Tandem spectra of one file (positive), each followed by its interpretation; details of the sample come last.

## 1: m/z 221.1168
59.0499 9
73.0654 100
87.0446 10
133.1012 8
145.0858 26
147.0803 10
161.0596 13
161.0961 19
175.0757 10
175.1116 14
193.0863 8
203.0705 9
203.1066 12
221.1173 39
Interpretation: The ion is C13H17O3+. tR 265 s.
Peaks: 221.1173 = C13H17O3+ precursor; 203.1066 = C13H15O2+ (H2O lost); 193.0863 = C11H13O3+ (C2H4 lost); 175.1116 = C12H15O+ (CH2O2 lost); 175.0757 = C11H11O2+ (C2H6O lost); 161.0961 = C11H13O+ (C2H4O2 lost); 161.0596 = C10H9O2+ (C3H8O lost); 147.0803 = C10H11O+ (C3H6O2 lost); 145.0858 = C7H13O3+ (C6H4 lost); 133.1012 = C10H13+ (C3H4O3 lost); 87.0446 = C4H7O2+; 73.0654 = C4H9O+; 59.0499 = C3H7O+

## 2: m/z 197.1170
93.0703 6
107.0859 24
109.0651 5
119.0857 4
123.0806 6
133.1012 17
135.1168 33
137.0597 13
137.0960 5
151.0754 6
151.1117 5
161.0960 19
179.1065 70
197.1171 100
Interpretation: Putatively Loliolide (C11H16O3, [M+H]+): CC1(C)CC(O)CC2(C)OC(=O)C=C12. (Organoheterocyclic compounds / Benzofurans). tR 267 s.
Peaks: 197.1171 = C11H17O3+ precursor; 179.1065 = C11H15O2+ (H2O lost); 161.0960 = C11H13O+ (2 H2O lost); 151.1117 = C10H15O+ (CH2O2 lost); 151.0754 = C9H11O2+ (C2H6O lost); 137.0960 = C9H13O+ (C2H4O2 lost); 137.0597 = C8H9O2+ (C3H8O lost); 135.1168 = C10H15+ (CH2O3 lost); 133.1012 = C10H13+ (CH2O2 + H2O lost); 123.0806 = C8H11O+ (C3H6O2 lost); 119.0857 = C9H11+ (C2H6O3 lost); 109.0651 = C7H9O+ (C4H8O2 lost); 107.0859 = C8H11+ (C3H6O3 lost); 93.0703 = C7H9+

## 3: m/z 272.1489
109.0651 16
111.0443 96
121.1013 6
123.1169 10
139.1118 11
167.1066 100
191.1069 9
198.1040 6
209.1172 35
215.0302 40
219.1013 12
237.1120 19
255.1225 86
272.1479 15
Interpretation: The ion is C13H22NO5+. tR 268 s.
Peaks: 272.1479 = C13H22NO5+ precursor; 255.1225 = C13H19O5+ (NH3 lost); 237.1120 = C13H17O4+ (H2O + NH3 lost); 219.1013 = C13H15O3+ (2 H2O + NH3 lost); 209.1172 = C12H17O3+ (CH5NO2 lost); 191.1069 = C12H15O2+ (CH7NO3 lost); 167.1066 = C10H15O2+; 139.1118 = C9H15O+; 123.1169 = C9H15+; 121.1013 = C9H13+; 111.0443 = C6H7O2+; 109.0651 = C7H9O+

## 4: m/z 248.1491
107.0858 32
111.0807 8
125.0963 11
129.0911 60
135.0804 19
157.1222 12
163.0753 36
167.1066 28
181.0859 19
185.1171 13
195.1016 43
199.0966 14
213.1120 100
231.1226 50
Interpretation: C11H22NO5+; most likely C11H18O5 as [M+NH4]+. No structure assigned. tR 269 s.
Peaks: 231.1226 = C11H19O5+ (NH3 lost); 213.1120 = C11H17O4+ (H2O + NH3 lost); 199.0966 = C10H15O4+ (CH7NO lost); 195.1016 = C11H15O3+ (2 H2O + NH3 lost); 185.1171 = C10H17O3+ (CH5NO2 lost); 181.0859 = C10H13O3+ (CH9NO2 lost); 167.1066 = C10H15O2+ (CH7NO3 lost); 163.0753 = C10H11O2+ (CH11NO3 lost); 157.1222 = C9H17O2+ (C2H5NO3 lost); 135.0804 = C9H11O+; 129.0911 = C7H13O2+; 125.0963 = C8H13O+; 111.0807 = C7H11O+; 107.0858 = C8H11+

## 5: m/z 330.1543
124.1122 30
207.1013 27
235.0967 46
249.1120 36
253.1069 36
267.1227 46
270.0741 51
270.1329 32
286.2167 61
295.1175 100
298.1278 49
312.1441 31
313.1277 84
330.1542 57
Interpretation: The ion is C15H24NO7+. tR 269 s.
Peaks: 330.1542 = C15H24NO7+ precursor; 312.1441 = C15H22NO6+ (H2O lost); 295.1175 = C15H19O6+ (H2O + NH3 lost); 270.0741 = C12H14O7+•; 267.1227 = C14H19O5+ (CH5NO2 lost); 253.1069 = C13H17O5+ (C2H7NO2 lost); 249.1120 = C14H17O4+ (CH7NO3 lost); 235.0967 = C13H15O4+ (C2H9NO3 lost); 207.1013 = C12H15O3+; 124.1122 = C8H14N+

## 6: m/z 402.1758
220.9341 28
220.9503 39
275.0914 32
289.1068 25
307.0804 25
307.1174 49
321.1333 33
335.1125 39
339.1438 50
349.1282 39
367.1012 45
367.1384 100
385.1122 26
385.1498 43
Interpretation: C18H28NO9+; most likely C18H24O9 as [M+NH4]+. No structure assigned. tR 272 s.
Peaks: 385.1498 = C18H25O9+ (NH3 lost); 367.1384 = C18H23O8+ (H2O + NH3 lost); 349.1282 = C18H21O7+ (2 H2O + NH3 lost); 339.1438 = C17H23O7+ (CH5NO2 lost); 335.1125 = C17H19O7+ (CH9NO2 lost); 321.1333 = C17H21O6+ (CH7NO3 lost); 307.1174 = C16H19O6+ (C2H9NO3 lost); 289.1068 = C16H17O5+; 275.0914 = C15H15O5+

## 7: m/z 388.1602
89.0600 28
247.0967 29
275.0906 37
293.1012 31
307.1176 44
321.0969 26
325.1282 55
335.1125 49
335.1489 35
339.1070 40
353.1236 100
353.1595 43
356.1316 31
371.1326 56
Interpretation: C17H26NO9+; most likely C17H22O9 as [M+NH4]+. No structure assigned. tR 272 s.
Peaks: 353.1236 = C17H21O8+ (H2O + NH3 lost); 335.1125 = C17H19O7+ (2 H2O + NH3 lost); 325.1282 = C16H21O7+ (CH5NO2 lost); 321.0969 = C16H17O7+ (CH9NO2 lost); 307.1176 = C16H19O6+ (CH7NO3 lost); 247.0967 = C14H15O4+; 89.0600 = C4H9O2+

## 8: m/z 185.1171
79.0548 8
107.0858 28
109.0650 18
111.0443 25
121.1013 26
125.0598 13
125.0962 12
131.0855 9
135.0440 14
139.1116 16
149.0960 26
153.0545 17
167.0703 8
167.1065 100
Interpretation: C10H17O3+; most likely C10H16O3 as [M+H]+. No structure assigned. tR 274 s.
Peaks: 167.1065 = C10H15O2+ (H2O lost); 149.0960 = C10H13O+ (2 H2O lost); 139.1116 = C9H15O+ (CH2O2 lost); 131.0855 = C10H11+ (3 H2O lost); 125.0962 = C8H13O+ (C2H4O2 lost); 125.0598 = C7H9O2+ (C3H8O lost); 121.1013 = C9H13+ (CH2O2 + H2O lost); 111.0443 = C6H7O2+ (C4H10O lost); 109.0650 = C7H9O+ (C3H8O2 lost); 107.0858 = C8H11+ (C2H6O3 lost); 79.0548 = C6H7+

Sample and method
Organism listed for the study: Synechococcus and Environmental
MS platform: Q-Exactive HF
Preparation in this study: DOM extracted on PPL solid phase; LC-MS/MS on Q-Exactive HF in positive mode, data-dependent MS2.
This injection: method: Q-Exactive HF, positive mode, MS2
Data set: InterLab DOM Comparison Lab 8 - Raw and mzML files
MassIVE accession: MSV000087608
